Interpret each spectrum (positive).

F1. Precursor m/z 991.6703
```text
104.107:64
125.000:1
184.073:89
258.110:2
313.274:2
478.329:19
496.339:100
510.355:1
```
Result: The ion is C48H101N2O14P2+. (p = 0.99). Retention 17.7 min.
Assigned peaks: 496.339: C24H51NO7P+; 478.329: C24H49NO6P+; 184.073: C5H15NO4P+; 104.107: C5H14NO+

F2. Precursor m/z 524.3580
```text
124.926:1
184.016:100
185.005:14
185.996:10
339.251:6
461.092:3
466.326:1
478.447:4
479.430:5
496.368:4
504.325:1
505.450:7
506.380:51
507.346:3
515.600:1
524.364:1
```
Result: No annotation. Retention 17.9 min.

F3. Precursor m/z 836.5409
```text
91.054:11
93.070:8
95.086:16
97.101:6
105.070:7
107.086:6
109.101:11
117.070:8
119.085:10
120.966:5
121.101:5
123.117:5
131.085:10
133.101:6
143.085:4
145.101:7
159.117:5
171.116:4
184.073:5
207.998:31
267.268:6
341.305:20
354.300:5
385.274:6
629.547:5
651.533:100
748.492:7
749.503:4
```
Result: [M+H]+ of PS 40:6, C46H78NO10P (rule-based lipid annotation). Sum composition; the individual chains are not resolved. Retention 18.4 min.
Assigned peaks: 748.492: C42H71NO8P+ (loss of C4H8O2); 385.274: C25H37O3+; 354.300: C21H40NO3+; 341.305: C21H41O3+; 267.268: C18H35O+; 171.116: C13H15+; 159.117: C12H15+; 145.101: C11H13+; 133.101: C10H13+; 131.085: C10H11+; 123.117: C9H15+; 121.101: C9H13+; 119.085: C9H11+; 117.070: C9H9+; 109.101: C8H13+; 107.086: C8H11+; 105.070: C8H9+; 97.101: C7H13+; 95.086: C7H11+; 93.070: C7H9+; 91.054: C7H7+

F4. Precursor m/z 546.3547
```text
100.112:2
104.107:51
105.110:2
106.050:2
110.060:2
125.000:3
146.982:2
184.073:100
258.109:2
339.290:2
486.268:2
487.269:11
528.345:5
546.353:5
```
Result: Level 3: LPC 20:3 | C28H52NO7P | [M+H]+. Retention 18.6 min.
Assigned peaks: 546.353: C28H53NO7P+ (precursor); 528.345: C28H51NO6P+ (loss of H2O); 184.073: C5H15NO4P+; 104.107: C5H14NO+

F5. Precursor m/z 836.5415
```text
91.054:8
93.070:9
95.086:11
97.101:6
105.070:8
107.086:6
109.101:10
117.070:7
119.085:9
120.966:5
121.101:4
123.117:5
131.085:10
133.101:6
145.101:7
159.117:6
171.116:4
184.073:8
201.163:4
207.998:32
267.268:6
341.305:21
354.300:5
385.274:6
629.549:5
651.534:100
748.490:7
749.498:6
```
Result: Lipid: PS 40:6 (C46H78NO10P, [M+H]+). Only the total of carbons and double bonds is known. Retention 19.5 min.
Assigned peaks: 748.490: C42H71NO8P+ (loss of C4H8O2); 629.549: C41H73O4+; 385.274: C25H37O3+; 354.300: C21H40NO3+; 341.305: C21H41O3+; 267.268: C18H35O+; 201.163: C15H21+; 171.116: C13H15+; 159.117: C12H15+; 145.101: C11H13+; 133.101: C10H13+; 131.085: C10H11+; 123.117: C9H15+; 121.101: C9H13+; 119.085: C9H11+; 117.070: C9H9+; 109.101: C8H13+; 107.086: C8H11+; 105.070: C8H9+; 97.101: C7H13+; 95.086: C7H11+; 93.070: C7H9+; 91.054: C7H7+

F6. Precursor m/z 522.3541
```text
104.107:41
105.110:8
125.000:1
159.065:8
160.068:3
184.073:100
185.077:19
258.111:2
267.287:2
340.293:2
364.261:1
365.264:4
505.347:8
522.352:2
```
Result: Lipid: LPC 18:1 (C26H52NO7P, [M+H]+). Retention 19.6 min.
Assigned peaks: 522.352: C26H53NO7P+ (precursor); 184.073: C5H15NO4P+; 159.065: C7H11O4+; 104.107: C5H14NO+

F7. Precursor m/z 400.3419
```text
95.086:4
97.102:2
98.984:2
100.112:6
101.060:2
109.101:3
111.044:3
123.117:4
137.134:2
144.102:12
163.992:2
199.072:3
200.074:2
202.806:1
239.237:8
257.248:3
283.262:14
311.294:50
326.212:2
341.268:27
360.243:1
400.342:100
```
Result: The ion is C23H46NO4+. (p = 1.00). Retention 20.4 min.
Assigned peaks: 400.342: C23H46NO4+ (precursor); 341.268: C20H37O4+ (loss of C3H9N); 311.294: C20H39O2+ (loss of C3H7NO2); 283.262: C18H35O2+ (loss of C5H11NO2); 257.248: C16H33O2+ (loss of C7H13NO2); 239.237: C16H31O+ (loss of C7H15NO3); 144.102: C7H14NO2+; 123.117: C9H15+; 111.044: C6H7O2+; 109.101: C8H13+; 100.112: C6H14N+; 95.086: C7H11+

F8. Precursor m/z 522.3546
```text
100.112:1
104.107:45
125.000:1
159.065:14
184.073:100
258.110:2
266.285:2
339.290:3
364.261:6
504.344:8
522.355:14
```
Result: Lipid: LPC 18:1 (C26H52NO7P, [M+H]+). The chain is known only by its carbons and double bonds. Retention 20.5 min.
Assigned peaks: 522.355: C26H53NO7P+ (precursor); 504.344: C26H51NO6P+ (loss of H2O); 364.261: C18H39NO4P+ (loss of C8H14O3); 184.073: C5H15NO4P+; 159.065: C7H11O4+; 104.107: C5H14NO+

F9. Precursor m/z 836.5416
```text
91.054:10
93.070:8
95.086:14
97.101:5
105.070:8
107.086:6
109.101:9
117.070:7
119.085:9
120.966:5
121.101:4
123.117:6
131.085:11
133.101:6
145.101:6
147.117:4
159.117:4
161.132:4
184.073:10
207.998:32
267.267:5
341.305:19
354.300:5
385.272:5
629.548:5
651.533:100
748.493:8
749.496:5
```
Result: PS 40:6, C46H78NO10P, [M+H]+; phosphatidylserine by its class-specific fragments. Only the total of carbons and double bonds is known. Retention 20.6 min.
Assigned peaks: 748.493: C42H71NO8P+ (loss of C4H8O2); 629.548: C41H73O4+; 354.300: C21H40NO3+; 341.305: C21H41O3+; 267.267: C18H35O+; 159.117: C12H15+; 145.101: C11H13+; 133.101: C10H13+; 131.085: C10H11+; 123.117: C9H15+; 121.101: C9H13+; 119.085: C9H11+; 117.070: C9H9+; 109.101: C8H13+; 107.086: C8H11+; 105.070: C8H9+; 97.101: C7H13+; 95.086: C7H11+; 93.070: C7H9+; 91.054: C7H7+

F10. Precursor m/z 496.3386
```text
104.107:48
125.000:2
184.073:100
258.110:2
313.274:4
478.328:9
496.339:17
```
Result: lysophosphatidylcholine; LPC 16:0; C24H50NO7P; [M+H]+. Branching and the place of the chain on the backbone are not determined. Retention 20.6 min.
Assigned peaks: 496.339: C24H51NO7P+ (precursor); 478.328: C24H49NO6P+ (loss of H2O); 184.073: C5H15NO4P+; 104.107: C5H14NO+

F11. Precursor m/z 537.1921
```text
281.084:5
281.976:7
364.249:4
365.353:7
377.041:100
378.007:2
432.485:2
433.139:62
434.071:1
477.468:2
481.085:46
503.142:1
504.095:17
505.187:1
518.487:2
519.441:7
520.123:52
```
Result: Unassigned. Retention 20.7 min.

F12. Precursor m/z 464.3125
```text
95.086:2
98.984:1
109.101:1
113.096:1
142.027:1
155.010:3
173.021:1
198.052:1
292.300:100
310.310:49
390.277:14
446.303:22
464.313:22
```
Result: Lipid LPE O-18:2 (C23H46NO6P, [M+H]+); chains and positions are not fixed. (p = 0.95). Retention 21.0 min.
Assigned peaks: 464.313: C23H47NO6P+ (precursor); 446.303: C23H45NO5P+ (loss of H2O); 390.277: C20H41NO4P+ (loss of C3H6O2); 310.310: C20H40NO+ (loss of C3H7O5P); 292.300: C20H38N+ (loss of C3H9O6P)

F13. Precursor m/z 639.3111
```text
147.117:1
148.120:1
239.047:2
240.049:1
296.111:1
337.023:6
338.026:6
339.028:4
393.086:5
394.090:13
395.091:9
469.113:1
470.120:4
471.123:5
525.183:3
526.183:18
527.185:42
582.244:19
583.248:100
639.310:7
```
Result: The ion is best explained as C31H38F3N10O2+. Retention 21.3 min.
Assigned peaks: 639.310: C31H38F3N10O2+ (precursor); 583.248: C27H30F3N10O2+ (loss of C4H8); 582.244: C27H29F3N10O2+•; 527.185: C23H22F3N10O2+ (loss of C8H16); 471.123: C19H14F3N10O2+ (loss of C12H24); 395.091: C16H9F2N10O+; 393.086: C22H12F3N2O2+

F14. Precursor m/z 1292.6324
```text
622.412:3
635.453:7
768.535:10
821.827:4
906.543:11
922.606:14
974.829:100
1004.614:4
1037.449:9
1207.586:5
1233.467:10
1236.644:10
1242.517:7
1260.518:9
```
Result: No annotation. Retention 21.5 min.

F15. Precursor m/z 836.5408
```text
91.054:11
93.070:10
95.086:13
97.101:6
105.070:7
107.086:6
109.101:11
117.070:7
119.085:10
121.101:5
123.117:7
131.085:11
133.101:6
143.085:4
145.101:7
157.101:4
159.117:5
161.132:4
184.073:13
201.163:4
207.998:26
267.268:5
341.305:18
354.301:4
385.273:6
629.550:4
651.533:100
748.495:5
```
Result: Lipid: PS 40:6 (C46H78NO10P, [M+H]+). Retention 21.7 min.
Assigned peaks: 629.550: C41H73O4+; 354.301: C21H40NO3+; 341.305: C21H41O3+; 267.268: C18H35O+; 201.163: C15H21+; 161.132: C12H17+; 159.117: C12H15+; 145.101: C11H13+; 133.101: C10H13+; 131.085: C10H11+; 123.117: C9H15+; 121.101: C9H13+; 119.085: C9H11+; 117.070: C9H9+; 109.101: C8H13+; 107.086: C8H11+; 105.070: C8H9+; 97.101: C7H13+; 95.086: C7H11+; 93.070: C7H9+; 91.054: C7H7+

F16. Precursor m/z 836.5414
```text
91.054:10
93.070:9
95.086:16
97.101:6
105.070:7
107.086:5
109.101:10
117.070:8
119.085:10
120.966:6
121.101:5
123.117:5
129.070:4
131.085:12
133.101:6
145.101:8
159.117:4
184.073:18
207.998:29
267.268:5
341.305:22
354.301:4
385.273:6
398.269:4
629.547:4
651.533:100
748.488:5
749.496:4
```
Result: Fragments are those of a phosphatidylserine. Mass fits PS 40:6, C46H78NO10P, as [M+H]+. Retention 22.7 min.
Assigned peaks: 748.488: C42H71NO8P+ (loss of C4H8O2); 398.269: C25H36NO3+; 354.301: C21H40NO3+; 341.305: C21H41O3+; 267.268: C18H35O+; 145.101: C11H13+; 133.101: C10H13+; 131.085: C10H11+; 129.070: C10H9+; 123.117: C9H15+; 121.101: C9H13+; 119.085: C9H11+; 117.070: C9H9+; 109.101: C8H13+; 107.086: C8H11+; 105.070: C8H9+; 97.101: C7H13+; 95.086: C7H11+; 93.070: C7H9+; 91.054: C7H7+

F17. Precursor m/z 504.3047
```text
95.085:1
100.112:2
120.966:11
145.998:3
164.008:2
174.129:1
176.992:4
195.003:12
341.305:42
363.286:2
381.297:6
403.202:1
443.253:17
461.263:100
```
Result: [M+Na]+ of LPE 18:0, C23H48NO7P; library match, given at the level the spectrum supports. Retention 23.2 min.
Assigned peaks: 461.263: C21H43NaO7P+ (loss of C2H5N); 443.253: C21H41NaO6P+ (loss of C2H7NO); 381.297: C21H42NaO4+ (loss of C2H6NO3P); 363.286: C21H40NaO3+ (loss of C2H8NO4P); 341.305: C21H41O3+ (loss of C2H7NNaO4P); 195.003: C3H9NaO6P+; 176.992: C3H7NaO5P+; 174.129: C12H16N+; 164.008: C2H8NNaO4P+; 145.998: C2H6NNaO3P+; 100.112: C6H14N+; 95.085: C7H11+

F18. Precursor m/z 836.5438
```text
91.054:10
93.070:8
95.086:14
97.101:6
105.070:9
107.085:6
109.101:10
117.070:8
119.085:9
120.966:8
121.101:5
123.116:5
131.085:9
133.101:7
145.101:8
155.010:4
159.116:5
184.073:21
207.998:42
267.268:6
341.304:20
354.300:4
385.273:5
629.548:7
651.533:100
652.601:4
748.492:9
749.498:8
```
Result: PS 40:6, C46H78NO10P, [M+H]+; phosphatidylserine by its class-specific fragments. Only the total of carbons and double bonds is known. Retention 23.8 min.
Assigned peaks: 748.492: C42H71NO8P+ (loss of C4H8O2); 652.601: C44H78NO2+ (loss of C2HO8P); 629.548: C41H73O4+; 354.300: C21H40NO3+; 341.304: C21H41O3+; 267.268: C18H35O+; 159.116: C12H15+; 155.010: C3H8O5P+; 145.101: C11H13+; 133.101: C10H13+; 131.085: C10H11+; 123.116: C9H15+; 121.101: C9H13+; 119.085: C9H11+; 117.070: C9H9+; 109.101: C8H13+; 107.085: C8H11+; 105.070: C8H9+; 97.101: C7H13+; 95.086: C7H11+; 93.070: C7H9+; 91.054: C7H7+

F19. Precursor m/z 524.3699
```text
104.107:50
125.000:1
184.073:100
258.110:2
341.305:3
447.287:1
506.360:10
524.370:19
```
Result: Lipid: LPC 18:0 (C26H54NO7P, [M+H]+). Retention 24.7 min.
Assigned peaks: 524.370: C26H55NO7P+ (precursor); 506.360: C26H53NO6P+ (loss of H2O); 184.073: C5H15NO4P+; 104.107: C5H14NO+

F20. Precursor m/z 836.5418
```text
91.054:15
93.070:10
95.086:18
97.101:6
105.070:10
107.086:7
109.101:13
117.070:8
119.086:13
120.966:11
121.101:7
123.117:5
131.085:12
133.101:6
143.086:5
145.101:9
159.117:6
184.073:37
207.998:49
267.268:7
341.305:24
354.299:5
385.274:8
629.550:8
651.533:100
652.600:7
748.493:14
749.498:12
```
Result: Lipid: PS 40:6 (C46H78NO10P, [M+H]+). Only the total of carbons and double bonds is known. Retention 24.9 min.
Assigned peaks: 748.493: C42H71NO8P+ (loss of C4H8O2); 652.600: C44H78NO2+ (loss of C2HO8P); 629.550: C41H73O4+; 385.274: C25H37O3+; 354.299: C21H40NO3+; 341.305: C21H41O3+; 267.268: C18H35O+; 159.117: C12H15+; 145.101: C11H13+; 143.086: C11H11+; 133.101: C10H13+; 131.085: C10H11+; 123.117: C9H15+; 121.101: C9H13+; 119.086: C9H11+; 117.070: C9H9+; 109.101: C8H13+; 107.086: C8H11+; 105.070: C8H9+; 97.101: C7H13+; 95.086: C7H11+; 93.070: C7H9+; 91.054: C7H7+

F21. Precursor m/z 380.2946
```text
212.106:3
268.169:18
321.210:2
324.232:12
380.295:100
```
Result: C26H38NO+; most likely C26H37NO as [M+H]+. No structure assigned. (p = 0.92). Retention 25.1 min.
Ranked candidates for C26H37NO [M+H]+: 2-phenyl-N-(2,4,6-tritert-butylphenyl)acetamide, CC(C)(C)c1cc(C(C)(C)C)c(NC(=O)Cc2ccccc2)c(C(C)(C)C)c1: 0.22; Cc1ccc(C(=O)Nc2c(C(C)(C)C)cc(C(C)(C)C)cc2C(C)(C)C)cc1 (in silico): 0.04; other: 0.74
Assigned peaks: 380.295: C26H38NO+ (precursor); 324.232: C22H30NO+ (loss of C4H8); 268.169: C18H22NO+ (loss of C8H16); 212.106: C14H14NO+ (loss of C12H24)

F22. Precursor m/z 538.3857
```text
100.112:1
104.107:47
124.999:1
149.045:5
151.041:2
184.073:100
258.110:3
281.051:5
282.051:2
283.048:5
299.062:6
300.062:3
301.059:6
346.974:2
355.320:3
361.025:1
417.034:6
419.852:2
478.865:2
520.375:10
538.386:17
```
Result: Fragments are those of a lysophosphatidylcholine. Mass fits LPC 19:0, C27H56NO7P, as [M+H]+. Retention 25.2 min.
Assigned peaks: 538.386: C27H57NO7P+ (precursor); 520.375: C27H55NO6P+ (loss of H2O); 184.073: C5H15NO4P+; 104.107: C5H14NO+

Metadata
Source: Mus musculus
Mass spectrometer: LTQ Orbitrap Velos Pro
Material: lung
Time: 7 days
Method: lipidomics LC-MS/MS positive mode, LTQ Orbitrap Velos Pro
Treatment: mock inoculation (PBS)
Data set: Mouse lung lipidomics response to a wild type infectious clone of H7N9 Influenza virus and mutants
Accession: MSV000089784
